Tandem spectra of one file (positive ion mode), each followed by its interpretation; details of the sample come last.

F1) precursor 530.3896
78.0052 53
78.0097 79
78.0145 76
89.0604 60 C4H9O2+
95.0083 52
97.0654 49 C6H9O+
99.0809 62 C6H11O+
101.0963 53 C6H13O+
115.0755 260 C6H11O2+
117.0913 999 C6H13O2+
133.0848 58
147.1016 155 C7H15O3+
175.1329 575 C9H19O3+
233.1749 187 C12H25O4+
312.0157 84
312.0541 136
312.0853 100
513.3636 80 C25H53O10+
-> C25H56NO10+; most likely C25H52O10 as [M+NH4]+. No structure assigned. Confidence 0.95. RT = 9.1 min.
Candidates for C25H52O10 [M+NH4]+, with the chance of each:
- CC(CO)OCC(C)OCC(C)OCC(C)OCC(C)OCC(C)OCC(C)OCCOCCO (in silico) 0.13
- COCC(O)COC(C)COC(C)COC(C)COC(C)COC(C)COC(C)COC(C)CO 0.09
- CCOCCOCC(O)COC(C)COC(C)COC(C)COC(C)COC(C)COC(C)CO 0.04
- none of these 0.74

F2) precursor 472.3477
78.0013 74
78.0060 66
78.0179 55
89.0607 181 C4H9O2+
97.0657 90 C6H9O+
99.0812 85 C6H11O+
101.0970 57 C6H13O+
115.0755 278 C6H11O2+
117.0913 999 C6H13O2+
131.1071 68 C7H15O2+
147.1017 199 C7H15O3+
173.1176 86 C9H17O3+
175.1327 507 C9H19O3+
233.1750 231 C12H25O4+
311.9788 64
312.0197 113
312.0558 122
455.3235 163 C22H47O9+
-> C22H50NO9+; most likely C22H46O9 as [M+NH4]+. No structure assigned. Likely class: Organooxygen compounds. Confidence 0.96. RT = 8.5 min.
Candidates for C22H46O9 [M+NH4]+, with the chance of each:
- CC(CO)OCC(C)OCC(C)OCC(C)OCC(C)OCC(C)OCCOCCO (in silico) 0.09
- COCC(O)COC(C)COC(C)COC(C)COC(C)COC(C)COC(C)CO 0.04
- none of these 0.87

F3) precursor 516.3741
75.0447 65 C3H7O2+
97.0653 49 C6H9O+
99.0809 49 C6H11O+
101.0967 42 C6H13O+
115.0757 241 C6H11O2+
117.0913 999 C6H13O2+
133.0861 100 C6H13O3+
173.1171 58 C9H17O3+
175.1329 461 C9H19O3+
191.1276 57 C9H19O4+
233.1747 166 C12H25O4+
249.1699 41 C12H25O5+
291.2169 34
307.2115 105
365.2556 46
499.3483 149 C24H51O10+
-> C24H54NO10+; most likely C24H50O10 as [M+NH4]+. No structure assigned. Confidence 0.97. RT = 8.2 min

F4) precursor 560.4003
89.0602 565 C4H9O2+
97.0652 144 C6H9O+
99.0807 107 C6H11O+
115.0757 739 C6H11O2+
117.0913 999 C6H13O2+
145.0863 72 C7H13O3+
147.1017 887 C7H15O3+
152.8841 67
157.1223 74 C9H17O2+
173.1176 168 C9H17O3+
175.1330 343 C9H19O3+
186.8947 56
205.1435 154 C10H21O4+
206.9872 50
263.1858 248 C13H27O5+
392.9500 62
-> C26H58NO11+; most likely C26H54O11 as [M+NH4]+. No structure assigned. Confidence 0.98. RT = 8.9 min

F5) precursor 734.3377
95.0496 88 C6H7O+
105.0339 999 C7H5O+
109.1015 209 C8H13+
197.1172 99 C11H17O3+
207.1170 92 C16H15+
211.1121 124 C15H15O+
221.1323 125 C17H17+
225.1273 117 C16H17O+
249.1637 227 C19H21+
253.1587 99 C18H21O+
267.1741 333 C19H23O+
277.1585 358 C20H21O+
285.1849 120 C19H25O2+
295.1691 661 C20H23O2+
313.1794 346 C20H25O3+
337.1795 90 C22H25O3+
355.1904 235 C22H27O4+
373.2006 132 C22H29O5+
-> C37H52NO14+; most likely C37H48O14 as [M+NH4]+. No structure assigned. Confidence 0.99. RT = 11.8 min

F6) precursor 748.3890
105.0339 999 C7H5O+
159.1172 81 C12H15+
171.1169 104 C13H15+
173.0962 99 C12H13O+
195.1176 85 C15H15+
209.1323 101 C16H17+
211.1120 108 C15H15O+
217.0858 77 C13H13O3+
225.1273 131 C16H17O+
249.1632 176 C19H21+
267.1741 260 C19H23O+
277.1585 231 C20H21O+
285.1851 118 C19H25O2+
295.1690 613 C20H23O2+
313.1792 396 C20H25O3+
355.1900 105 C22H27O4+
373.2016 101 C22H29O5+
401.2320 80 C24H33O5+
-> C39H58NO13+; most likely C39H54O13 as [M+NH4]+. No structure assigned. Confidence 0.92. RT = 12.1 min

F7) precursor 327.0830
86.0605 79 C4H8NO+
103.0216 471 C4H7OS+
112.0220 141 C5H6NS+
130.0322 103 C5H8NOS+
142.0323 110 C6H8NOS+
144.0479 54 C6H10NOS+
158.0093 324 C6H8NS2+
173.0713 70 C10H9N2O+
178.0324 93 C9H8NOS+
180.0475 228 C9H10NOS+
190.0321 901 C10H8NOS+
231.0590 51 C12H11N2OS+
261.0694 54 C13H13N2O2S+
263.0846 110 C13H15N2O2S+
277.0467 141 C13H13N2OS2+
295.0567 999 C13H15N2O2S2+
309.0724 616 C14H17N2O2S2+
327.0844 59 precursor
-> C14H19N2O3S2+; most likely C14H18N2O3S2 as [M+H]+. No structure assigned. Confidence 1.00. RT = 8.4 min.
Candidates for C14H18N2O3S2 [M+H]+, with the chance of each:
- COC(O)C1CSC(C2CSC(c3ccccc3O)=N2)N1 (in silico) 0.20
- none of these 0.80

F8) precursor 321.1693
123.0442 318 C7H7O2+
123.0806 267 C8H11O+
145.1008 325 C11H13+
147.1167 251 C11H15+
151.0756 255 C9H11O2+
161.0961 268 C11H13O+
173.0960 325 C12H13O+
197.0967 333
201.0905 289
211.1481 265 C16H19+
215.1071 319 C14H15O2+
229.1587 298 C16H21O+
239.1431 391 C17H19O+
257.1533 724 C17H21O2+
275.1636 298 C17H23O3+
285.1485 340 C18H21O3+
303.1592 999 C18H23O4+
321.1696 720 precursor
-> C18H25O5+; most likely C18H24O5 as [M+H]+. No structure assigned. Confidence 0.91. RT = 9.2 min

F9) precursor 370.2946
78.0080 42
78.0119 35
107.0857 31
165.1274 61 C11H17O+
173.1319 30
251.1646 63
261.2217 110 C18H29O+
289.2159 814 C19H29O2+
307.2267 999 C19H31O3+
312.0136 36
312.0442 43
312.0731 32
-> C21H40NO4+; most likely C21H36O4 as [M+NH4]+. No structure assigned. Confidence 0.92. RT = 10.8 min

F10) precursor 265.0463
82.0657 19 C5H8N+
86.0065 97 C3H4NS+
99.0142 57
100.0220 355 C4H6NS+
112.0219 108 C5H6NS+
120.0447 41 C7H6NO+
128.9829 23 C5H5S2+
137.0056 221 C7H5OS+
146.0094 157 C5H8NS2+
163.0209 45 C9H7OS+
178.0319 17
180.0477 433 C9H10NOS+
181.0857 19
190.0319 74 C10H8NOS+
205.0432 28 C10H9N2OS+
222.0045 34 C10H8NOS2+
226.0432 14
265.0462 999 precursor
-> C12H13N2OS2+; most likely C12H12N2OS2 as [M+H]+. No structure assigned. Confidence 0.98. RT = 10.9 min.
Candidates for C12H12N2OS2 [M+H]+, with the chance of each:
- Oc1ccccc1C1=NC(C2N=CCS2)CS1 (in silico) 0.15
- none of these 0.85

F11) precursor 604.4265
75.0447 120 C3H7O2+
89.0603 154 C4H9O2+
97.0652 89 C6H9O+
99.0810 78 C6H11O+
101.0966 68 C6H13O+
113.0600 61 C6H9O2+
115.0756 439 C6H11O2+
117.0912 999 C6H13O2+
133.0860 128 C6H13O3+
147.1015 199 C7H15O3+
173.1172 122 C9H17O3+
175.1328 376 C9H19O3+
191.1276 53 C9H19O4+
233.1750 76 C12H25O4+
249.1692 61 C12H25O5+
263.1853 72 C13H27O5+
307.2113 84 C15H31O6+
587.4000 51 C28H59O12+
-> C28H62NO12+; most likely C28H58O12 as [M+NH4]+. No structure assigned. Confidence 0.91. RT = 8.7 min

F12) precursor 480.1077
190.0321 80 C10H8NOS+
205.0430 57 C10H9N2OS+
222.0041 479 C10H8NOS2+
275.0305 109 C13H11N2OS2+
276.0144 107
293.0411 999 C13H13N2O2S2+
480.1065 43 precursor
-> C21H26N3O4S3+; most likely C21H25N3O4S3 as [M+H]+. No structure assigned. Confidence 0.96. RT = 9.3 min

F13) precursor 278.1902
84.0813 64 C5H10N+
91.0547 242 C7H7+ benzyl/tropylium
105.0702 206 C8H9+
117.0701 222 C9H9+
129.0700 18 C10H9+
141.0696 13 C11H9+
155.0856 65 C12H11+
178.0772 22
179.0846 25
191.0855 113 C15H11+
193.1011 17 C15H13+
204.0937 14
205.1011 55 C16H13+
218.1091 55 C17H14+•
233.1323 410 C18H17+
278.1902 999 precursor
-> Level 2: Amitriptyline | C20H23N | [M+H]+ | CN(C)CCC=C1c2ccccc2CCc2ccccc21. RT = 8.1 min

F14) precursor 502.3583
78.0043 115
78.0092 91
78.0173 85
89.0602 901 C4H9O2+
97.0652 142 C6H9O+
115.0755 602 C6H11O2+
117.0912 786 C6H13O2+
145.0863 90 C7H13O3+
147.1015 999 C7H15O3+
173.1173 218 C9H17O3+
175.1330 215 C9H19O3+
205.1437 157 C10H21O4+
263.1860 291 C13H27O5+
311.9687 83
312.0117 185
312.0515 203
321.2271 99
485.3298 123
-> C23H52NO10+; most likely C23H48O10 as [M+NH4]+. No structure assigned. Likely class: Organooxygen compounds. Confidence 0.98. RT = 8.3 min

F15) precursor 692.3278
95.0499 84 C6H7O+
105.0339 999 C7H5O+
173.0964 102 C12H13O+
183.1170 87 C14H15+
197.1324 95 C15H17+
209.1325 88 C16H17+
213.1277 87 C15H17O+
225.1278 115 C16H17O+
249.1633 163 C19H21+
253.1589 130 C18H21O+
267.1747 272 C19H23O+
277.1576 167
285.1853 101 C19H25O2+
295.1694 685 C20H23O2+
312.1357 107 C19H20O4+•
313.1801 398 C20H25O3+
355.1911 137 C22H27O4+
373.2031 186 C22H29O5+
-> C35H50NO13+; most likely C35H46O13 as [M+NH4]+. No structure assigned. Likely class: Prenol lipids. Confidence 0.98. RT = 11.7 min

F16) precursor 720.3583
105.0339 999 C7H5O+
109.1014 115 C8H13+
133.1016 126 C10H13+
143.0861 116 C11H11+
161.0965 140 C11H13O+
183.1166 157 C14H15+
189.0914 152 C12H13O2+
211.1115 149 C15H15O+
217.0864 143 C13H13O3+
239.1432 146 C17H19O+
249.1646 174 C19H21+
267.1738 336 C19H23O+
277.1586 179 C20H21O+
285.1856 131 C19H25O2+
295.1696 587 C20H23O2+
313.1802 627 C20H25O3+
331.1913 196 C20H27O4+
373.2006 248 C22H29O5+
-> C37H54NO13+; most likely C37H50O13 as [M+NH4]+. No structure assigned. Confidence 0.94. RT = 11.2 min

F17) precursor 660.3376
105.0339 321 C7H5O+
121.0649 93 C8H9O+
137.0600 90 C8H9O2+
159.1169 301 C12H15+
171.1169 284 C13H15+
175.1119 209 C12H15O+
187.1117 220 C13H15O+
249.1638 83 C19H21+
262.1355 122 C19H18O+•
267.1742 163 C19H23O+
277.1586 999 C20H21O+
295.1691 959 C20H23O2+
313.1796 197 C20H25O3+
337.1792 82 C22H25O3+
399.1974 66
417.2063 78
477.2264 122
495.2383 76 C29H35O7+
-> C35H50NO11+; most likely C35H46O11 as [M+NH4]+. No structure assigned. Confidence 0.99. RT = 11.8 min

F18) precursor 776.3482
105.0339 999 C7H5O+
171.1168 100 C13H15+
207.1167 119 C16H15+
211.1117 114 C15H15O+
221.1323 163 C17H17+
225.1274 153 C16H17O+
237.1270 101 C17H17O+
249.1636 315 C19H21+
259.1481 146 C20H19+
267.1742 338 C19H23O+
277.1586 750 C20H21O+
295.1691 954 C20H23O2+
313.1795 392 C20H25O3+
337.1798 249 C22H25O3+
355.1901 261 C22H27O4+
373.2010 115 C22H29O5+
397.2007 127 C24H29O5+
415.2112 113 C24H31O6+
-> C39H54NO15+; most likely C39H50O15 as [M+NH4]+. No structure assigned. Confidence 0.97. RT = 12.2 min

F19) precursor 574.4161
75.0449 66 C3H7O2+
78.0015 44
97.0654 48 C6H9O+
99.0810 53 C6H11O+
101.0966 55 C6H13O+
115.0758 228 C6H11O2+
117.0912 999 C6H13O2+
133.0861 70 C6H13O3+
173.1170 44 C9H17O3+
175.1328 446 C9H19O3+
191.1288 45 C9H19O4+
233.1741 184
291.2176 51 C15H31O5+
307.2100 61
311.9833 43
312.0169 58
365.2545 38
557.3881 95
-> C27H60NO11+; most likely C27H56O11 as [M+NH4]+. No structure assigned. Confidence 0.91. RT = 8.9 min

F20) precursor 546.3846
75.0447 150 C3H7O2+
89.0603 188 C4H9O2+
97.0652 102 C6H9O+
99.0811 82 C6H11O+
101.0966 70 C6H13O+
115.0756 483 C6H11O2+
117.0913 999 C6H13O2+
133.0859 164 C6H13O3+
147.1015 249 C7H15O3+
173.1173 136 C9H17O3+
175.1328 307 C9H19O3+
191.1272 63
233.1761 46 C12H25O4+
249.1696 91 C12H25O5+
263.1865 92 C13H27O5+
307.2111 125
365.2543 48
529.3589 89 C25H53O11+
-> C25H56NO11+; most likely C25H52O11 as [M+NH4]+. No structure assigned. Confidence 0.99. RT = 8.1 min

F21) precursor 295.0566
78.0149 34
114.0376 57 C5H8NS+
142.0323 149 C6H8NOS+
161.0708 32
173.0712 74 C10H9N2O+
176.0195 71 C6H10NOS2+
180.0474 34
190.0321 999 C10H8NOS+
224.0200 55 C10H10NOS2+
261.0691 36
295.0569 792 precursor
-> C13H15N2O2S2+; most likely C13H14N2O2S2 as [M+H]+. No structure assigned. Confidence 0.94. RT = 10.2 min.
Candidates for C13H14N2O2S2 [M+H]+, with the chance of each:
- O=CC1CSC(C2CSC(c3ccccc3O)=N2)N1 (in silico) 0.20
- none of these 0.80

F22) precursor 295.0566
100.0219 33 C4H6NS+
112.0219 138 C5H6NS+
114.0375 43 C5H8NS+
116.0167 70 C4H6NOS+
130.0322 81 C5H8NOS+
137.0056 68 C7H5OS+
142.0322 119 C6H8NOS+
154.0321 33 C7H8NOS+
158.0092 101 C6H8NS2+
173.0709 59 C10H9N2O+
176.0199 65 C6H10NOS2+
178.0319 46 C9H8NOS+
180.0477 182 C9H10NOS+
190.0321 645 C10H8NOS+
224.0202 34 C10H10NOS2+
261.0695 36 C13H13N2O2S+
277.0467 32 C13H13N2OS2+
295.0568 999 precursor
-> C13H15N2O2S2+; most likely C13H14N2O2S2 as [M+H]+. No structure assigned. Confidence 0.93. RT = 9.5 min.
Candidates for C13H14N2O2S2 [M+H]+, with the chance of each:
- O=CC1CSC(C2CSC(c3ccccc3O)=N2)N1 (in silico) 0.20
- none of these 0.80

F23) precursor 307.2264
81.0703 64 C6H9+
93.0704 65 C7H9+
95.0860 72 C7H11+
105.0702 45 C8H9+
107.0860 79 C8H11+
109.0651 152 C7H9O+
119.0857 43 C9H11+
121.0650 50 C8H9O+
121.1012 44 C9H13+
135.0805 58 C9H11O+
147.1167 51 C11H15+
163.1115 54 C11H15O+
165.1274 156 C11H17O+
191.1432 43
251.1645 100
261.2214 147 C18H29O+
289.2161 999 C19H29O2+
307.2266 529 precursor
-> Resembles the [M+H]+ spectrum of 6-Oxocativic acid (CC1=CC(=O)C2C(C)(C)CCCC2(C)C1CCC(C)CC(=O)O, m/z 321.2424); the precursor differs by -CH2. So [M+H]+ of C19H30O3. Treat the relationship as a lead only. RT = 10.8 min

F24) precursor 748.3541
105.0339 999 C7H5O+
109.1015 171 C8H13+
171.1174 139 C13H15+
187.1121 104 C13H15O+
207.1171 116 C16H15+
211.1119 132 C15H15O+
221.1329 118 C17H17+
239.1432 111 C17H19O+
249.1643 219 C19H21+
253.1594 92 C18H21O+
267.1741 381 C19H23O+
277.1586 336 C20H21O+
295.1691 808 C20H23O2+
312.0664 94
312.1043 164 C21H14NO2+
313.1799 350 C20H25O3+
355.1913 236 C22H27O4+
373.2010 158 C22H29O5+
-> C38H54NO14+; most likely C38H50O14 as [M+NH4]+. No structure assigned. Confidence 0.98. RT = 12.0 min

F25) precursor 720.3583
105.0339 999 C7H5O+
109.1015 106 C8H13+
161.0960 124 C11H13O+
189.0908 119 C12H13O2+
195.1167 100 C15H15+
197.1323 113 C15H17+
211.1114 163 C15H15O+
213.1271 100 C15H17O+
217.0860 131 C13H13O3+
225.1276 146 C16H17O+
249.1638 165 C19H21+
253.1592 106 C18H21O+
267.1743 314 C19H23O+
277.1586 177 C20H21O+
285.1847 170 C19H25O2+
295.1692 567 C20H23O2+
313.1796 534 C20H25O3+
331.1900 139 C20H27O4+
-> C37H54NO13+; most likely C37H50O13 as [M+NH4]+. No structure assigned. Confidence 0.95. RT = 11.8 min

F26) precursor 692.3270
105.0339 999 C7H5O+
161.0961 112 C11H13O+
183.1171 120 C14H15+
189.0910 122 C12H13O2+
197.1324 105 C15H17+
211.1117 156 C15H15O+
213.1271 115 C15H17O+
217.0857 115 C13H13O3+
225.1270 127 C16H17O+
249.1637 130 C19H21+
267.1744 307 C19H23O+
277.1583 188 C20H21O+
285.1844 163 C19H25O2+
295.1692 519 C20H23O2+
313.1797 492 C20H25O3+
331.1903 141 C20H27O4+
355.1891 108
373.2012 181 C22H29O5+
-> C35H50NO13+; most likely C35H46O13 as [M+NH4]+. No structure assigned. Confidence 0.99. RT = 11.2 min

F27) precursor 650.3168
95.0494 140 C6H7O+
105.0339 999 C7H5O+
161.0962 117 C11H13O+
171.1166 135 C13H15+
187.1116 159 C13H15O+
197.1319 153
211.1115 171 C15H15O+
213.1276 125 C15H17O+
225.1279 177 C16H17O+
249.1640 117 C19H21+
253.1587 134 C18H21O+
267.1741 271 C19H23O+
277.1583 140 C20H21O+
285.1852 214 C19H25O2+
295.1690 412 C20H23O2+
313.1797 527 C20H25O3+
331.1904 491 C20H27O4+
373.2006 121 C22H29O5+
-> C33H48NO12+; most likely C33H44O12 as [M+NH4]+. No structure assigned. Likely class: Prenol lipids. Confidence 0.98. RT = 11.2 min

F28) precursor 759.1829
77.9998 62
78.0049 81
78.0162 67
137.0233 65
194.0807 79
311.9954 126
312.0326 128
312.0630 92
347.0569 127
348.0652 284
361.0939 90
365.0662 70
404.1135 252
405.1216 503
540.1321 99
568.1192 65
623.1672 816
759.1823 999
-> Unknown. RT = 9.3 min

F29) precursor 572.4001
75.0447 229 C3H7O2+
91.9466 53
97.0653 179 C6H9O+
99.0808 56 C6H11O+
101.0606 51 C5H9O2+
101.0967 71 C6H13O+
101.8515 53
109.0643 68 C7H9O+
113.0597 71 C6H9O2+
115.0758 410 C6H11O2+
117.0912 999 C6H13O2+
120.8567 47
133.0865 84 C6H13O3+
173.1172 131 C9H17O3+
175.1328 283 C9H19O3+
233.1737 94
292.1989 68
-> C27H58NO11+; most likely C27H54O11 as [M+NH4]+. No structure assigned. Confidence 0.97. RT = 9.2 min

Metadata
Mass spectrometer: Q Exactive
Preparation in this study: Solid-phase extracted (PPL) seawater DOM; native spray infusion with or without metal mix (Fe) addition; Q Exactive.
Study design: Surface seawater dissolved organic matter extracts from the California Current Ecosystem were analysed by native electrospray mass spectrometry. Extracts were measured with and without addition of a metal mix to study metal-binding functional metabolomics.
Run type: standard
Treatment: metal mix added
Method: native electrospray, Q Exactive
Project: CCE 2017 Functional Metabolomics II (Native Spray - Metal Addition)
